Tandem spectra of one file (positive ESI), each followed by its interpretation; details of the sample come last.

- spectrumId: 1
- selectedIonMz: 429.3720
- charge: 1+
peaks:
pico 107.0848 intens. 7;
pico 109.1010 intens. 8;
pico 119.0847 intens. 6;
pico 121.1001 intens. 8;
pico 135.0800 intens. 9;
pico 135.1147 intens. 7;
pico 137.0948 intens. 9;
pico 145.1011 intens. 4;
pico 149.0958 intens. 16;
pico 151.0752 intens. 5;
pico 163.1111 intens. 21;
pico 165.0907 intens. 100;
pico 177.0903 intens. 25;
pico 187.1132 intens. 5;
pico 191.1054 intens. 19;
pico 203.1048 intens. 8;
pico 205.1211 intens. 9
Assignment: The ion is C29H49O2+. Likely class: Prenol lipids. It comes off at 17.6 min.
Possible structures for C29H48O2 [M+H]+ (probability): 30% C=C(C)CCCC(C)CCCC(C)CCCC1(C)CCc2c(C)c(O)c(C)c(C)c2O1; 3% C=C(C)C(CCC(C)CCCC(C)C)CCC1(C)CCc2c(C)c(O)c(C)c(C)c2O1; 67% not listed
Fragment ions: 205.1211 = C13H17O2+; 203.1048 = C13H15O2+; 191.1054 = C12H15O2+; 177.0903 = C11H13O2+; 165.0907 = C10H13O2+; 163.1111 = C11H15O+; 151.0752 = C9H11O2+; 149.0958 = C10H13O+; 145.1011 = C11H13+; 137.0948 = C9H13O+; 135.0800 = C9H11O+; 119.0847 = C9H11+; 109.1010 = C8H13+; 107.0848 = C8H11+

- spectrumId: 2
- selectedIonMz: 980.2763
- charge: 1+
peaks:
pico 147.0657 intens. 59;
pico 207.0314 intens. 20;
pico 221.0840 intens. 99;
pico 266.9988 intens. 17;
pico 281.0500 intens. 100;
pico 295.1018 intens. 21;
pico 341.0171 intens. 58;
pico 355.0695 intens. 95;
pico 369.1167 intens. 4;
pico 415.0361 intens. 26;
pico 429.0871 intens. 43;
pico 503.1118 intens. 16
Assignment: Unknown. It comes off at 19.8 min.

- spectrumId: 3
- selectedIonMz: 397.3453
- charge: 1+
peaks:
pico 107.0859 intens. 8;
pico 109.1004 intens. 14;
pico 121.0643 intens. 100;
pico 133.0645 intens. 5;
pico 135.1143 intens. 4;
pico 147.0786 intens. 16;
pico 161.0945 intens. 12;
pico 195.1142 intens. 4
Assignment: The ion is C28H45O+. It comes off at 17.9 min.
Possible structures for C28H44O [M+H]+ (probability): 9% CCC(CCC(C)C1CCC2C1CCC1C2CCC2=CC(=O)C=CC21C)C(C)C; 9% CC(C)C(C)CCC(C)C1CCC2C3CCC4=CC(=O)C=CC4(C)C3CCC12C (in silico); 82% not listed
Fragment ions: 133.0645 = C9H9O+; 121.0643 = C8H9O+; 109.1004 = C8H13+; 107.0859 = C8H11+

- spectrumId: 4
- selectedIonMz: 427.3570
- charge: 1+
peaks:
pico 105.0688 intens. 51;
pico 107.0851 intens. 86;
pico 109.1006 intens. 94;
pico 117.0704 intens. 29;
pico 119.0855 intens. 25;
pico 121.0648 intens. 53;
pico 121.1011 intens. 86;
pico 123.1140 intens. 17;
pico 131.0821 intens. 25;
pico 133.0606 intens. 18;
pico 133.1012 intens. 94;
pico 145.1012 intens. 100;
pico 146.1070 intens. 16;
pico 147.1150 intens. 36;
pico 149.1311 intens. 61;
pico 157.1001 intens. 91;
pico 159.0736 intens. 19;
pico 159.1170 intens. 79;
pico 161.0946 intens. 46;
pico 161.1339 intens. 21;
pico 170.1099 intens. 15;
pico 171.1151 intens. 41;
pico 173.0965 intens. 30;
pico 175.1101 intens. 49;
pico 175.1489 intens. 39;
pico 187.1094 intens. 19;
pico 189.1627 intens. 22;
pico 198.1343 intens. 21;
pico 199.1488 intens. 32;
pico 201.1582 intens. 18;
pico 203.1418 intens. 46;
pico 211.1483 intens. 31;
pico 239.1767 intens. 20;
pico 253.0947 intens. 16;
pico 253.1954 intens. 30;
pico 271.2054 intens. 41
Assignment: The ion is C29H47O2+. Likely class: Steroids and steroid derivatives. It comes off at 16.7 min.
Fragment ions: 271.2054 = C19H27O+ (C10H20O lost); 253.1954 = C19H25+ (C10H22O2 lost); 211.1483 = C16H19+; 203.1418 = C14H19O+; 189.1627 = C14H21+; 175.1101 = C12H15O+; 161.0946 = C11H13O+; 159.1170 = C12H15+; 157.1001 = C12H13+; 149.1311 = C11H17+; 145.1012 = C11H13+; 121.0648 = C8H9O+; 119.0855 = C9H11+; 117.0704 = C9H9+; 109.1006 = C8H13+; 107.0851 = C8H11+; 105.0688 = C8H9+

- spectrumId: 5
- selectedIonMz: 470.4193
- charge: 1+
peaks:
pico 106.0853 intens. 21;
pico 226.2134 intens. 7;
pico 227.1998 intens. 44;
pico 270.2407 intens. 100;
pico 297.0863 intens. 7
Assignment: Likely formula C28H55NO4 ([M+H]+, ion C28H56NO4+). Likely class: Fatty Acyls. It comes off at 16.9 min.
Possible structures for C28H55NO4 [M+H]+ (probability): 43% 2-[dodecanoyl(2-hydroxyethyl)amino]ethyl dodecanoate, CCCCCCCCCCCC(=O)OCCN(CCO)C(=O)CCCCCCCCCCC; 8% 2-(2-dodecanoyloxyethylamino)ethyl dodecanoate, CCCCCCCCCCCC(=O)OCCNCCOC(=O)CCCCCCCCCCC; 49% not listed
Fragment ions: 270.2407 = C16H32NO2+; 227.1998 = C14H27O2+; 106.0853 = C4H12NO2+

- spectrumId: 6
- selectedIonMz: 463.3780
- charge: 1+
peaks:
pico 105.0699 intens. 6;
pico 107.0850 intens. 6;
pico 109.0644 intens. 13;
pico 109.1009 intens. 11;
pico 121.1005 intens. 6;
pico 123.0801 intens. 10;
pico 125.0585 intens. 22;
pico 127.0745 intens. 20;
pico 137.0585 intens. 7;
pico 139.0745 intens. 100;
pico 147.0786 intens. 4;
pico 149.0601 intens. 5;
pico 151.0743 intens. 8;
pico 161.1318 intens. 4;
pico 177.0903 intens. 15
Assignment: The ion is C29H51O4+. It comes off at 16.7 min.
Fragment ions: 177.0903 = C11H13O2+; 161.1318 = C12H17+; 151.0743 = C9H11O2+; 149.0601 = C9H9O2+; 139.0745 = C8H11O2+; 137.0585 = C8H9O2+; 127.0745 = C7H11O2+; 125.0585 = C7H9O2+; 123.0801 = C8H11O+; 109.1009 = C8H13+; 109.0644 = C7H9O+; 107.0850 = C8H11+; 105.0699 = C8H9+

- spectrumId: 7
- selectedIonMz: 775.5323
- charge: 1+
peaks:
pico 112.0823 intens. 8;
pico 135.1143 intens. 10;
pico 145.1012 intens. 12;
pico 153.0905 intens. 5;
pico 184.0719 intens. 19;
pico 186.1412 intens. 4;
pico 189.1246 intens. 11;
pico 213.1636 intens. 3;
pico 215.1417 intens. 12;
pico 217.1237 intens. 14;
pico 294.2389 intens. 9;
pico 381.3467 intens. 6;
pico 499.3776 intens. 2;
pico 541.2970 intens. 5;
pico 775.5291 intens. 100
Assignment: Unassigned. It comes off at 18.1 min.

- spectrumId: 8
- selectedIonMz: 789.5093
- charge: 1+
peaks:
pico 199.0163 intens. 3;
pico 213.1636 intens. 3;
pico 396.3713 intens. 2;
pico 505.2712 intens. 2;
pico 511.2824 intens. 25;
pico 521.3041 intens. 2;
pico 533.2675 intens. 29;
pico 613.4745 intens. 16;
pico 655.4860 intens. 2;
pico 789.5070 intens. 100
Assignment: Not annotated. It comes off at 18.1 min.

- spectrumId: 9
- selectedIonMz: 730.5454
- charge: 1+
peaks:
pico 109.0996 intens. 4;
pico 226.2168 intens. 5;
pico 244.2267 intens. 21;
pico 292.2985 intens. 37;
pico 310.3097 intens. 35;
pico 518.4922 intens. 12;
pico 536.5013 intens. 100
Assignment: Likely formula C40H75NO10 ([M+H]+, ion C40H76NO10+). Likely class: Sphingolipids. It comes off at 16.8 min.
Possible structures for C40H75NO10 [M+H]+ (probability): 45% CCCCCCC=CCCCCCCCCCC(O)C(COC1OC(C(=O)O)C(O)C(O)C1O)NC(=O)C(O)CCCCCCCCCCCC; 55% not listed
Fragment ions: 536.5013 = C34H66NO3+ (C6H10O7 lost); 518.4922 = C34H64NO2+; 310.3097 = C20H40NO+; 292.2985 = C20H38N+; 244.2267 = C14H30NO2+; 226.2168 = C14H28NO+

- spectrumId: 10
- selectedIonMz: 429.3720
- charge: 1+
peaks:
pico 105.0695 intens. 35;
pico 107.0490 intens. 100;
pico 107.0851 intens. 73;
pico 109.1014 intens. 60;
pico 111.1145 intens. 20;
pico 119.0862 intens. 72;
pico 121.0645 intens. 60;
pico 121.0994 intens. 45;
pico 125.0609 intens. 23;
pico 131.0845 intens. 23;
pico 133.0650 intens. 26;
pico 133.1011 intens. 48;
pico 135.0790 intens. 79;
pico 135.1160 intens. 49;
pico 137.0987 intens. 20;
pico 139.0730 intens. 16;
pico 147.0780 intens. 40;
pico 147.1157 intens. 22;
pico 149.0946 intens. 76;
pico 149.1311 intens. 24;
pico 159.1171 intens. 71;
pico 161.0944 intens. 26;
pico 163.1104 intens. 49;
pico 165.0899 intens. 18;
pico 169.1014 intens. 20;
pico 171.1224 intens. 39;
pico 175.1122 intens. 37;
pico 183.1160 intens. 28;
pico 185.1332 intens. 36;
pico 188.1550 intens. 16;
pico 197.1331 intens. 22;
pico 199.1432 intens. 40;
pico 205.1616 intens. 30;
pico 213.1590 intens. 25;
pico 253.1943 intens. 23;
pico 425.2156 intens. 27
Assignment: The ion is C29H49O2+. It comes off at 16.9 min.
Fragment ions: 188.1550 = C14H20+•; 183.1160 = C14H15+; 175.1122 = C12H15O+; 169.1014 = C13H13+; 165.0899 = C10H13O2+; 163.1104 = C11H15O+; 159.1171 = C12H15+; 149.1311 = C11H17+; 149.0946 = C10H13O+; 147.1157 = C11H15+; 135.1160 = C10H15+; 133.0650 = C9H9O+; 131.0845 = C10H11+; 121.0645 = C8H9O+; 109.1014 = C8H13+; 107.0851 = C8H11+; 107.0490 = C7H7O+; 105.0695 = C8H9+

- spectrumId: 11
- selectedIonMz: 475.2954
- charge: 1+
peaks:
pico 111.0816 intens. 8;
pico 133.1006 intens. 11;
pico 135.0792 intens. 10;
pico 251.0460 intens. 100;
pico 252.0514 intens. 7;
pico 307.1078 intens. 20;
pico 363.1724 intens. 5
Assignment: Likely formula C28H43O4P ([M+H]+, ion C28H44O4P+). Likely class: Organic phosphoric acids and derivatives. It comes off at 17.0 min.
Possible structures for C28H43O4P [M+H]+ (probability): 19% CC(C)(C)CC(C)(C)c1ccc(OP(=O)(O)Oc2ccc(C(C)(C)CC(C)(C)C)cc2)cc1; 16% bis(2,4-ditert-butylphenyl) hydrogen phosphate, CC(C)(C)c1ccc(OP(=O)(O)Oc2ccc(C(C)(C)C)cc2C(C)(C)C)c(C(C)(C)C)c1; 65% not listed
Fragment ions: 363.1724 = C20H28O4P+ (C8H16 lost); 307.1078 = C16H20O4P+ (C12H24 lost); 251.0460 = C12H12O4P+; 135.0792 = C9H11O+

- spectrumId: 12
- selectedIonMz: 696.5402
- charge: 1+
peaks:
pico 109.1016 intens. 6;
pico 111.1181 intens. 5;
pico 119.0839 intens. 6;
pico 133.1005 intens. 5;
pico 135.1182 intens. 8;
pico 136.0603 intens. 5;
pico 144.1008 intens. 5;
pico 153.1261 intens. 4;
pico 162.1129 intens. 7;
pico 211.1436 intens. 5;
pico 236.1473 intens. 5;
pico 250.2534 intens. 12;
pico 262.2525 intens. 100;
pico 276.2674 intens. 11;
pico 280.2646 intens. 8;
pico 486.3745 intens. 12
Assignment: C40H73NO8, [M+H]+: HexCer 18:2;O2/16:1 or an isomer (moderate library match). Double-bond positions are not determined. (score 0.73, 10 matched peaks). It comes off at 17.3 min.
Fragment ions: 262.2525 = C18H32N+; 250.2534 = C17H32N+; 109.1016 = C8H13+

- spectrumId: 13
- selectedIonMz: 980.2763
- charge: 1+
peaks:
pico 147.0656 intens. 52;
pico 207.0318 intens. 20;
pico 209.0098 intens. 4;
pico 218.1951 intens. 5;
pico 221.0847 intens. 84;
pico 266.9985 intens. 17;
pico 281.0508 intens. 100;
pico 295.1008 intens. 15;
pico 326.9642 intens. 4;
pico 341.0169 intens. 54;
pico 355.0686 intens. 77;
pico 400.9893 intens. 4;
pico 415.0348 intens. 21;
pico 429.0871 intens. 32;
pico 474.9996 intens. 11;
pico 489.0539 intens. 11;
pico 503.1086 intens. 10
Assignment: Unassigned. It comes off at 19.7 min.

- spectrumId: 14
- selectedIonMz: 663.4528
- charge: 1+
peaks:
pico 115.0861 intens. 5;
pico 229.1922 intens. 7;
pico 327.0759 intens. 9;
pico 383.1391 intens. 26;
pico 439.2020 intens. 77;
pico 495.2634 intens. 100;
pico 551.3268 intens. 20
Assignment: Not annotated. It comes off at 19.9 min.

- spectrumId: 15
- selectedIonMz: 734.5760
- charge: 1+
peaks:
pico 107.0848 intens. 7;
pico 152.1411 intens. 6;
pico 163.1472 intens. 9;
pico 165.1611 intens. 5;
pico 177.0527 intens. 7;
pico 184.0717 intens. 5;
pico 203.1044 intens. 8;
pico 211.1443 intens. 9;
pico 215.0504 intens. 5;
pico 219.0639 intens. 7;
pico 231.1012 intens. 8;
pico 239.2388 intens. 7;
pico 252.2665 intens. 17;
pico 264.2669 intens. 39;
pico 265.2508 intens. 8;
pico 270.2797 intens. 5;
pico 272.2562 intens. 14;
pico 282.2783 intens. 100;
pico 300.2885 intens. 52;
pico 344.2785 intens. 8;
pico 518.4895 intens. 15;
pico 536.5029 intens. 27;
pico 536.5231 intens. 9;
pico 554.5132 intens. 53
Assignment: Likely formula C40H79NO10 ([M+H]+, ion C40H80NO10+). Likely class: Sphingolipids. It comes off at 17.5 min.
Fragment ions: 554.5132 = C34H68NO4+ (C6H12O6 lost); 536.5029 = C34H66NO3+ (C6H14O7 lost); 344.2785 = C19H38NO4+; 300.2885 = C18H38NO2+; 282.2783 = C18H36NO+; 272.2562 = C16H34NO2+; 270.2797 = C17H36NO+; 265.2508 = C18H33O+; 264.2669 = C18H34N+; 252.2665 = C17H34N+; 231.1012 = C14H15O3+; 219.0639 = C12H11O4+; 163.1472 = C12H19+; 107.0848 = C8H11+

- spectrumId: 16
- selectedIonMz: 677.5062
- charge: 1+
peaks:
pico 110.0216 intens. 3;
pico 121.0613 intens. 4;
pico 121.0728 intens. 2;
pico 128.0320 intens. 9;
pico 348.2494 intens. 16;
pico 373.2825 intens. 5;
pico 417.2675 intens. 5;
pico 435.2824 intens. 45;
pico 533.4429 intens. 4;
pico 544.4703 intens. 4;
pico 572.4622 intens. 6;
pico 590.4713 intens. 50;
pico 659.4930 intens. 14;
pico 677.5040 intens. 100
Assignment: Likely formula C37H70N2O7 ([M+Na]+, ion C37H70N2NaO7+). Likely class: Carboxylic acids and derivatives. It comes off at 18.8 min.
Possible structures for C37H70N2O7 [M+Na]+ (probability): 48% CC(C)CCCCCCCCCCCC(=O)OC(CCCCCCCCCCCC(C)C)CC(=O)NCC(=O)NC(CO)C(=O)O; 7% NAGlySer 15:0/17:0, CCCCCCCCCCCCCCC(=O)OC(CCCCCCCC)CCCCCCCC(=O)NCC(=O)NC(CO)C(=O)O; 5% CCCC(C)CCCCCCCCCC(CC(=O)NCC(=O)NC(CO)C(=O)O)OC(=O)CCCCCCCCCCCC(C)C; 40% not listed
Fragment ions: 677.5040 = precursor; 659.4930 = C37H68N2NaO6+ (H2O lost); 590.4713 = C34H65NNaO5+ (C3H5NO2 lost); 435.2824 = C22H40N2NaO5+; 373.2825 = C21H38N2NaO2+; 348.2494 = C19H35NNaO3+; 128.0320 = C3H7NNaO3+; 121.0728 = C5H10N2Na+; 110.0216 = C3H5NNaO2+

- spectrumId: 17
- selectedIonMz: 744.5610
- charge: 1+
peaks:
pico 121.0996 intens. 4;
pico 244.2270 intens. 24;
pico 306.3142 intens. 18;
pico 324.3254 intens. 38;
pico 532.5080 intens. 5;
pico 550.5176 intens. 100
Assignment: Likely formula C41H77NO10 ([M+H]+, ion C41H78NO10+). It comes off at 17.3 min.
Possible structures for C41H77NO10 [M+H]+ (probability): 50% CCCCCCCCCCCCC(O)C(=O)NC(COC1OC(C(=O)O)C(O)C(O)C1O)C(O)CCCCCCCCCC1CC1CCCCCC; 50% not listed
Fragment ions: 550.5176 = C35H68NO3+ (C6H10O7 lost); 532.5080 = C35H66NO2+; 324.3254 = C21H42NO+; 306.3142 = C21H40N+; 244.2270 = C14H30NO2+

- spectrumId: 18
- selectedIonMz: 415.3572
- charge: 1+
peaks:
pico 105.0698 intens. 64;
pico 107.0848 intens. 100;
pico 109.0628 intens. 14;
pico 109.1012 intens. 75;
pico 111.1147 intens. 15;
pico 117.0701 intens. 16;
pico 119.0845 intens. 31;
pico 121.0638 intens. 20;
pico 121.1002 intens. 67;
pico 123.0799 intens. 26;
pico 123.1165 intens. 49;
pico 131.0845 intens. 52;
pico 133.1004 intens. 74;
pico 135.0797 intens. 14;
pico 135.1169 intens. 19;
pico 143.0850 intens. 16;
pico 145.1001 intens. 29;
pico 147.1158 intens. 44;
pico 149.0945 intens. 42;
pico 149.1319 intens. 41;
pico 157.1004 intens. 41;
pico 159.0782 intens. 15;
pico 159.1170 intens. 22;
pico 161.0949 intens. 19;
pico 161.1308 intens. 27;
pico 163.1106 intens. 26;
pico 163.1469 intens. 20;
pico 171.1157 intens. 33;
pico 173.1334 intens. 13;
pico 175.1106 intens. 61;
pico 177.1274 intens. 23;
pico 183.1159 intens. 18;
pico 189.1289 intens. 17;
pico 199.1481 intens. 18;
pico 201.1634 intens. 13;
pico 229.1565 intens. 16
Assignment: Likely formula C28H46O2 ([M+H]+, ion C28H47O2+). Likely class: Steroids and steroid derivatives. It comes off at 16.6 min.
Fragment ions: 201.1634 = C15H21+; 199.1481 = C15H19+; 183.1159 = C14H15+; 177.1274 = C12H17O+; 175.1106 = C12H15O+; 171.1157 = C13H15+; 163.1469 = C12H19+; 163.1106 = C11H15O+; 161.0949 = C11H13O+; 159.1170 = C12H15+; 157.1004 = C12H13+; 149.1319 = C11H17+; 147.1158 = C11H15+; 145.1001 = C11H13+; 143.0850 = C11H11+; 135.1169 = C10H15+; 135.0797 = C9H11O+; 131.0845 = C10H11+; 123.1165 = C9H15+; 123.0799 = C8H11O+; 121.0638 = C8H9O+; 119.0845 = C9H11+; 117.0701 = C9H9+; 109.1012 = C8H13+; 107.0848 = C8H11+; 105.0698 = C8H9+

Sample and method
Sample origin: Oldenlandia diffusa
Mass spectrometer: 6545 Q-TOF LC/MS
Preparation in this study: 50% ethanol extract; LC-Q-TOF (Agilent 6545), positive ion mode, data-dependent acquisition.
Run details: material: herbal medicine (traditional Chinese medicine) extract; extract: 50% ethanol
Dataset: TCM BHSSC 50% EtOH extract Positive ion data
Tags: TCM, 50% EtOH extract
